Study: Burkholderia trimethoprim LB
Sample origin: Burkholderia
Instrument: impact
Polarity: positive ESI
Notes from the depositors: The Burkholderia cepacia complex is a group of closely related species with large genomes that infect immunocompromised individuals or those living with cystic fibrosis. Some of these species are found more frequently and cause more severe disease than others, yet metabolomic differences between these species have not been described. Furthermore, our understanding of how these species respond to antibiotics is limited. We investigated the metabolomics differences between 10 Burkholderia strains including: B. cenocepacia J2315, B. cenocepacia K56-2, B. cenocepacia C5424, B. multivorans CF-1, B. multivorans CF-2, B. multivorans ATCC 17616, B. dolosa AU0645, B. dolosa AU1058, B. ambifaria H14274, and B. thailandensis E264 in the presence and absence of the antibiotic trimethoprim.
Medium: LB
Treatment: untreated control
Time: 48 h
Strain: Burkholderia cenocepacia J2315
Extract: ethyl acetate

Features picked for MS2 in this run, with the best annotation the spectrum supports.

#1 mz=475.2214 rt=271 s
70.0651 | 291 "C4H8N+"
104.0524 | 35
153.0661 | 25
159.0586 | 25
171.0762 | 136 "C7H11N2O3+"
219.0801 | 71
229.1544 | 1000 "C11H21N2O3+"
230.1572 | 108
247.0737 | 35
475.2216 | 34 "C20H35N4O7S+ precursor"
Annotation?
The ion is C20H35N4O7S+.

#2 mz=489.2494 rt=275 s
70.0652 | 64 "C4H8N+"
120.0806 | 124 "C8H10N+"
154.0734 | 30
217.1332 | 37
245.1280 | 1000 "C14H17N2O2+"
246.1314 | 146
Best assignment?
The ion is C28H33N4O4+. Class: Carboxylic acids and derivatives.

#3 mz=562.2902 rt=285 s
70.0652 | 264 "C4H8N+"
104.0529 | 188 "C4H10NS+"
130.0865 | 91 "C6H12NO2+"
175.1078 | 132 "C7H15N2O3+"
185.0921 | 180 "C8H13N2O3+"
203.1028 | 82 "C8H15N2O4+"
229.1544 | 1000 "C11H21N2O3+"
230.1581 | 112
360.1949 | 89 "C16H30N3O4S+"
562.2898 | 178 "C24H44N5O8S+ precursor"
Identity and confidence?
C24H44N5O8S+; most likely C24H43N5O8S as [M+H]+. No structure assigned.
Ranked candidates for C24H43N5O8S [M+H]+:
CSCCC(NC(=O)C(NC(=O)C(N)C(C)O)C(C)O)C(=O)N1CCCC1C(=O)NC(CC(C)C)C(=O)O (in silico) 0.07
CCC(C)C(NC(=O)C1CCCN1C(=O)C(CCSC)NC(=O)C(NC(=O)C(N)C(C)O)C(C)O)C(=O)O (in silico) 0.05
none of these 0.88

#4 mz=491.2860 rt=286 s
70.0654 | 250 "C4H8N+"
136.0757 | 290 "C8H10NO+"
183.1490 | 25
229.1542 | 1000 "C11H21N2O3+"
230.1577 | 120
235.1431 | 51 "C13H19N2O2+"
245.1292 | 25
263.1404 | 30
489.2727 | 33
491.2834 | 30 "C25H39N4O6+ precursor"
What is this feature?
C25H39N4O6+; most likely C25H38N4O6 as [M+H]+. No structure assigned. Class: Carboxylic acids and derivatives.
Ranked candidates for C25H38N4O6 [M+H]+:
tyrosyl-l-valyl-l-prolyl-l-leucine, CC(C)CC(NC(=O)C1CCCN1C(=O)C(NC(=O)C(N)Cc1ccc(O)cc1)C(C)C)C(=O)O 0.30
CCC(C)C(NC(=O)C1CCCN1C(=O)C(NC(=O)C(N)Cc1ccc(O)cc1)C(C)C)C(=O)O (in silico) 0.05
none of these 0.65

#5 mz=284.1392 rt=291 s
130.0652 | 1000 "C9H8N+ indolylmethyl (quinolinium)"
131.0684 | 107
132.0813 | 38 "C9H10N+ (piece *Cc1c[nH]c2ccccc12)"
159.0906 | 41 "C10H11N2+ tryptophan immonium"
170.0605 | 70 "C11H8NO+"
284.1398 | 248 "C16H18N3O2+ precursor"
Which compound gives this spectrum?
[M+H]+ of cyclo(L-Trp-L-Pro) (C16H17N3O2); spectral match. O=C1NC(Cc2c[nH]c3ccccc23)C(=O)N2CCCC12. Compound class: Organic acids and derivatives > Carboxylic acids and derivatives.

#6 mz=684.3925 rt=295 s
70.0654 | 132 "C4H8N+"
86.0966 | 256 "C5H12N+"
215.1391 | 274 "C10H19N2O3+"
230.1134 | 1000
231.1170 | 97
243.1336 | 987
244.1372 | 126
356.2177 | 102
455.2875 | 151
684.3926 | 536 "C31H54N7O10+ precursor"
Identity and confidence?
C31H54N7O10+; most likely C31H53N7O10 as [M+H]+. No structure assigned. Class: Carboxylic acids and derivatives.

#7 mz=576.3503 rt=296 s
70.0651 | 169 "C4H8N+"
110.0713 | 796 "C5H8N3+"
116.0706 | 220 "C5H10NO2+"
178.1344 | 273 "C10H16N3+"
183.1494 | 720 "C10H19N2O+"
211.1443 | 350 "C11H19N2O2+"
223.1554 | 834 "C11H19N4O+"
251.1505 | 414 "C12H19N4O2+"
326.2075 | 172
576.3502 | 1000 "C28H46N7O6+ precursor"
Annotation?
C28H46N7O6+; most likely C28H45N7O6 as [M+H]+. No structure assigned. Class: Polypeptides.
Ranked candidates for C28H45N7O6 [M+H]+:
CC(C)CC(NC(=O)C1CCCN1C(=O)C(CC(C)C)NC(=O)C(N)Cc1cnc[nH]1)C(=O)N1CCCC1C(=O)O 0.30
CC(C)CC(N)C(=O)NC(Cc1cnc[nH]1)C(=O)N1CCCC1C(=O)NC(CC(C)C)C(=O)N1CCCC1C(=O)O (in silico) 0.04
none of these 0.66

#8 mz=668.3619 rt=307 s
70.0653 | 273 "C4H8N+"
167.0816 | 113 "C8H11N2O2+"
184.1080 | 179 "C8H14N3O2+"
201.1240 | 135 "C9H17N2O3+"
212.1028 | 538 "C9H14N3O3+"
229.1546 | 1000 "C11H21N2O3+"
230.1572 | 100
440.2494 | 477
441.2521 | 134
668.3600 | 454 "C30H50N7O10+ precursor"
Best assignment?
C30H50N7O10+; most likely C30H49N7O10 as [M+H]+. No structure assigned. Class: Peptidomimetics.

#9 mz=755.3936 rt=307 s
70.0653 | 195 "C4H8N+"
86.0964 | 212 "C5H12N+"
167.0811 | 105 "C8H11N2O2+"
184.1083 | 139 "C8H14N3O2+"
212.1031 | 638 "C9H14N3O3+"
229.1546 | 1000 "C11H21N2O3+"
230.1575 | 127
343.1971 | 74
440.2495 | 211
755.3914 | 814 "C33H55N8O12+ precursor"
What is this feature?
C33H55N8O12+; most likely C33H54N8O12 as [M+H]+. No structure assigned.

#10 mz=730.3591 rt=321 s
70.0652 | 459 "C4H8N+"
84.0809 | 77 "C5H10N+"
129.1025 | 170 "C6H13N2O+"
147.1130 | 205 "C6H15N2O2+"
217.1340 | 363 "C13H17N2O+"
226.1552 | 199 "C11H20N3O2+"
244.1655 | 1000 "C11H22N3O3+"
245.1685 | 108
340.1327 | 146
730.3583 | 744 "C35H52N7O8S+ precursor"
Which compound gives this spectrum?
C35H52N7O8S+; most likely C35H51N7O8S as [M+H]+. No structure assigned. Class: Carboxylic acids and derivatives.

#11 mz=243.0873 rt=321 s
103.0542 | 57 "C8H7+"
120.0802 | 83
130.0644 | 66 "C9H8N+"
145.0758 | 123 "C9H9N2+ loss of C3H2N2O2"
170.0707 | 141 "C10H8N3+ loss of C2H3NO2"
172.0864 | 451 "C10H10N3+ loss of C2HNO2"
198.0661 | 421 "C11H8N3O+ loss of CH3NO"
199.0702 | 64
216.0760 | 130 "C11H10N3O2+ loss of HCN"
243.0876 | 1000 "C12H11N4O2+ precursor"
Identity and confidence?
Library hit: lumichrome; C12H10N4O2; [M+H]+; Cc1cc2nc3[nH]c(=O)[nH]c(=O)c3nc2cc1C. Compound class: Organoheterocyclic compounds / Pteridines and derivatives.

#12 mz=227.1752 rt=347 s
72.0445 | 62 "C3H6NO+"
86.0966 | 646 "C5H12N+"
87.1002 | 35
98.0962 | 37 "C6H12N+"
114.0919 | 120 "C6H12NO+"
154.1589 | 157 "C10H20N+ loss of C2H3NO2"
182.1549 | 176 "C11H20NO+ loss of CH3NO"
199.1801 | 163 "C11H23N2O+ loss of CO"
227.1751 | 1000 "C12H23N2O2+ precursor"
Identity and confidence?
The ion is C12H23N2O2+. Class: Carboxylic acids and derivatives.

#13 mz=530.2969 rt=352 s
70.0652 | 453 "C4H8N+"
120.0807 | 114 "C8H10N+"
127.0866 | 600 "C6H11N2O+"
155.0816 | 448 "C7H11N2O2+"
229.1545 | 1000 "C11H21N2O3+"
230.1578 | 120
284.1393 | 58 "C16H18N3O2+"
302.1497 | 85 "C16H20N3O3+"
376.2225 | 65 "C20H30N3O4+"
530.2971 | 508 "C27H40N5O6+ precursor"
Best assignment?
C27H40N5O6+; most likely C27H39N5O6 as [M+H]+. No structure assigned. Class: Polypeptides.
Ranked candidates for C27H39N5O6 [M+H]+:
CCC(C)C(NC(=O)C1CCCN1C(=O)C(Cc1ccccc1)NC(=O)C1CCCN1C(=O)CN)C(=O)O 0.49
CC(C)CC(NC(=O)C1CCCN1C(=O)C(Cc1ccccc1)NC(=O)C1CCCN1C(=O)CN)C(=O)O 0.21
none of these 0.30

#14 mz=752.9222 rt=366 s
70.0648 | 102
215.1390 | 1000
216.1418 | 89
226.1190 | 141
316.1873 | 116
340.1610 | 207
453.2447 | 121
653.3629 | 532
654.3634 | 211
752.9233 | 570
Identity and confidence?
Unassigned.

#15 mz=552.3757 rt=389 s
70.0654 | 824 "C4H8N+"
86.0965 | 263 "C5H12N+"
183.1490 | 636 "C10H19N2O+"
184.1513 | 93
211.1438 | 427 "C11H19N2O2+"
229.1547 | 1000 "C11H21N2O3+"
230.1137 | 95 "C9H16N3O4+"
230.1570 | 113
324.2283 | 80 "C17H30N3O3+"
552.3743 | 945 "C28H50N5O6+ precursor"
What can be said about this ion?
C28H50N5O6+; most likely C28H49N5O6 as [M+H]+. No structure assigned. Class: Carboxylic acids and derivatives.
Ranked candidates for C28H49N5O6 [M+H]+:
CC(C)CC(N)C(=O)N1CCCC1C(=O)NC(CC(C)C)C(=O)N1CCCC1C(=O)NC(CC(C)C)C(=O)O 0.23
CCC(C)C(N)C(=O)N1CCCC1C(=O)NC(C(=O)N1CCCC1C(=O)NC(C(=O)O)C(C)CC)C(C)CC (in silico) 0.08
none of these 0.69

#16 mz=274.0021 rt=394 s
183.9881 | 152 "C7H6NOS2+ loss of C3H6OS"
184.9963 | 327 "C7H7NOS2+•"
198.0043 | 232 "C8H8NOS2+ loss of C2H4OS"
215.9608 | 188 "C7H6NOS3+ loss of C3H6O"
216.9680 | 263 "C7H7NOS3+•"
230.9838 | 169 "C8H9NOS3+•"
231.9914 | 282 "C8H10NOS3+ loss of C2H2O"
240.9679 | 412 "C9H7NOS3+•"
255.9918 | 635 "C10H10NOS3+ loss of H2O"
274.0022 | 1000 "C10H12NO2S3+ precursor"
What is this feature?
Neutral formula C10H11NO2S3 ([M+H]+); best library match 7-hydroxy-5,8-bis(methylsulanyl)-4H-1,4-benzothiazin-3-one, SMILES CSc1cc(O)c(SC)c2c1NC(=O)CS2. Belongs to Organoheterocyclic compounds / Benzothiazines.

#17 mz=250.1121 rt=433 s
109.0516 | 34
134.0461 | 535 "C5H4N5+"
135.0495 | 46
165.0231 | 151 "C6H5N4S+ loss of C5H11N"
167.0252 | 42
182.0494 | 1000 "C6H8N5S+ loss of C5H8"
183.0509 | 98
184.0456 | 29
194.0496 | 89 "C7H8N5S+ loss of C4H8"
250.1117 | 728 "C11H16N5S+ precursor"
Annotation?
C11H16N5S+; most likely C11H15N5S as [M+H]+. No structure assigned. Class: Imidazopyrimidines.
Ranked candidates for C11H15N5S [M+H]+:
N-(3-methylbut-2-enyl)-2-methylsulfanyl-7H-purin-6-amine, CSc1nc(NCC=C(C)C)c2[nH]cnc2n1 0.34
none of these 0.66

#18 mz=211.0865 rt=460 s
70.0651 | 32
115.0541 | 33
167.0605 | 102 "C11H7N2+ loss of C2H4O"
168.0668 | 45
169.0757 | 583 "C11H9N2+ loss of C2H2O"
170.0791 | 68
192.0676 | 35
193.0758 | 510 "C13H9N2+ loss of H2O"
194.0790 | 67
211.0863 | 1000 "C13H11N2O+ precursor"
Annotation?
1-acetyl beta carboline, C13H10N2O, [M+H]+, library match (level 2). SMILES CC(=O)c1nccc2c1[nH]c1ccccc12. Belongs to Harmala alkaloids.

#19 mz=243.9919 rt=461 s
166.9868 | 63
167.9932 | 58 "C7H6NS2+ loss of C2H4OS"
194.9809 | 144 "C8H5NOS2+•"
195.9886 | 674 "C8H6NOS2+ loss of CH4S"
196.9929 | 75
208.1699 | 96
213.9444 | 66 "C7H4NOS3+ loss of C2H6"
226.1800 | 421
228.9682 | 253 "C8H7NOS3+•"
243.9919 | 1000 "C9H10NOS3+ precursor"
What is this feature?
C9H10NOS3+; most likely C9H9NOS3 as [M+H]+. No structure assigned. Class: Benzothiazoles.

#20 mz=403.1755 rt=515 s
119.0492 | 1000 "C8H7O+"
120.0526 | 103
129.0547 | 52 "C6H9O3+"
137.0594 | 36
265.1067 | 47 "C14H17O5+"
283.1183 | 159 "C14H19O6+"
What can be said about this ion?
C22H27O7+; most likely C22H26O7 as [M+H]+. No structure assigned. Class: Benzene and substituted derivatives.

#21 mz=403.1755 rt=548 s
91.0543 | 62 "C7H7+"
105.0705 | 313 "C8H9+"
119.0497 | 1000 "C8H7O+"
120.0532 | 95
121.0649 | 95 "C8H9O+"
129.0554 | 77 "C6H9O3+"
147.0657 | 99 "C6H11O4+"
265.1081 | 115 "C14H17O5+"
267.1226 | 57 "C14H19O5+"
283.1190 | 63 "C14H19O6+"
Which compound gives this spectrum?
C22H27O7+; most likely C22H26O7 as [M+H]+. No structure assigned. Class: Benzene and substituted derivatives.
Ranked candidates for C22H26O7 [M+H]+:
Cc1ccc(C2OC3COC(c4ccc(CO)cc4)OC3C(C(O)CO)O2)cc1 (in silico) 0.06
Cc1ccc(C2OCC3OC(c4ccc(CO)cc4)OC(C(O)CO)C3O2)cc1 (in silico) 0.04
Cc1ccc(C(=O)OCC(O)C(O)C(O)C2COC(c3ccc(C)cc3)O2)cc1 (in silico) 0.04
none of these 0.86

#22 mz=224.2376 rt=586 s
67.0545 | 38 "C5H7+"
69.0699 | 26 "C5H9+"
79.0547 | 39 "C6H7+"
81.0701 | 125 "C6H9+"
83.0861 | 53 "C6H11+"
95.0855 | 167 "C7H11+"
109.1011 | 78 "C8H13+"
123.1178 | 27
224.2369 | 1000 "C15H30N+ precursor"
What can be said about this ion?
The ion is C15H30N+.

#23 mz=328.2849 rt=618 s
81.0699 | 71 "C6H9+"
95.0863 | 54 "C7H11+"
100.0761 | 57 "C5H10NO+"
268.2638 | 541 "C17H34NO+ loss of C2H4O2"
269.2683 | 109
328.2843 | 1000 "C19H38NO3+ precursor"
What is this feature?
The ion is C19H38NO3+.

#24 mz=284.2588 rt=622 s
67.0547 | 47 "C5H7+"
69.0702 | 38
81.0702 | 161 "C6H9+"
83.0859 | 87 "C6H11+"
95.0859 | 238 "C7H11+"
97.1014 | 45 "C7H13+"
109.1015 | 112 "C8H13+"
238.2529 | 1000 "C16H32N+ loss of CH2O2"
239.2564 | 178
284.2583 | 811 "C17H34NO2+ precursor"
Annotation?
C17H34NO2+; most likely C17H33NO2 as [M+H]+. No structure assigned.
Ranked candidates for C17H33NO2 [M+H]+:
CCCCCCCCCCCC1CCCC(C(=O)O)N1 (in silico) 0.09
CCCCCCC=CCCCCCCCC(N)C(=O)O (in silico) 0.08
5-dodecylpyrrolidine-2-carboxylic acid, CCCCCCCCCCCCC1CCC(C(=O)O)N1 0.08
none of these 0.75

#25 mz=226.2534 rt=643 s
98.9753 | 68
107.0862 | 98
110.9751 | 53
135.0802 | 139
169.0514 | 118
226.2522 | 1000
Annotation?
Unassigned.

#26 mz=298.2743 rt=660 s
67.0544 | 37
69.0698 | 34
81.0699 | 119 "C6H9+"
83.0855 | 85 "C6H11+"
95.0857 | 180 "C7H11+"
97.1010 | 45 "C7H13+"
109.1012 | 79 "C8H13+"
252.2680 | 1000 "C17H34N+ loss of CH2O2"
253.2711 | 171
298.2732 | 746 "C18H36NO2+ precursor"
Annotation?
C18H36NO2+; most likely C18H35NO2 as [M+H]+. No structure assigned.
Ranked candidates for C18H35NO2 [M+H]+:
2-aminooctadec-9-enoic acid, CCCCCCCCC=CCCCCCCC(N)C(=O)O 0.41
6-dodecylpiperidine-2-carboxylic acid, CCCCCCCCCCCCC1CCCC(C(=O)O)N1 0.06
none of these 0.53

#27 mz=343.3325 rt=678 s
70.0651 | 276 "C4H8N+"
88.0758 | 274 "C4H10NO+"
188.0672 | 39
296.2945 | 528 "C19H38NO+ loss of CH5NO"
297.2991 | 117
325.3211 | 1000 "C20H41N2O+ loss of H2O"
326.3230 | 226
343.3315 | 786 "C20H43N2O2+ precursor"
What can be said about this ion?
C20H43N2O2+; most likely C20H42N2O2 as [M+H]+. No structure assigned.

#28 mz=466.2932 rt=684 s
83.0857 | 66 "C6H11+"
95.0857 | 59 "C7H11+"
98.9848 | 81 "H4O4P+"
216.0634 | 58 "C5H15NO6P+"
294.2792 | 183 "C19H36NO+"
325.2740 | 1000 "C20H37O3+"
326.2775 | 236
405.2406 | 71 "C20H38O6P+ loss of C2H7NO"
448.2827 | 155 "C22H43NO6P+ loss of H2O"
466.2926 | 333 "C22H45NO7P+ precursor"
Annotation?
Level 3: LPE 17:1 | C22H44NO7P | [M+H]+.

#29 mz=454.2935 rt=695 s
85.1015 | 81 "C6H13+"
95.0855 | 75 "C7H11+"
98.9844 | 87 "H4O4P+"
216.0627 | 70 "C5H15NO6P+"
282.2794 | 205 "C18H36NO+"
313.2735 | 1000 "C19H37O3+"
314.2774 | 197
393.2410 | 67 "C19H38O6P+ loss of C2H7NO"
436.2818 | 180 "C21H43NO6P+ loss of H2O"
454.2930 | 315 "C21H45NO7P+ precursor"
Best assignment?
Lipid: LPE 16:0 (C21H44NO7P, [M+H]+).

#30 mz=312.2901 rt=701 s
67.0547 | 35
69.0703 | 38
81.0702 | 130 "C6H9+"
83.0858 | 88 "C6H11+"
95.0858 | 183 "C7H11+"
97.1015 | 59 "C7H13+"
109.1015 | 74 "C8H13+"
266.2843 | 1000 "C18H36N+ loss of CH2O2"
267.2881 | 196
312.2899 | 970 "C19H38NO2+ precursor"
What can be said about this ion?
C19H38NO2+; most likely C19H37NO2 as [M+H]+. No structure assigned. Class: Carboxylic acids and derivatives.
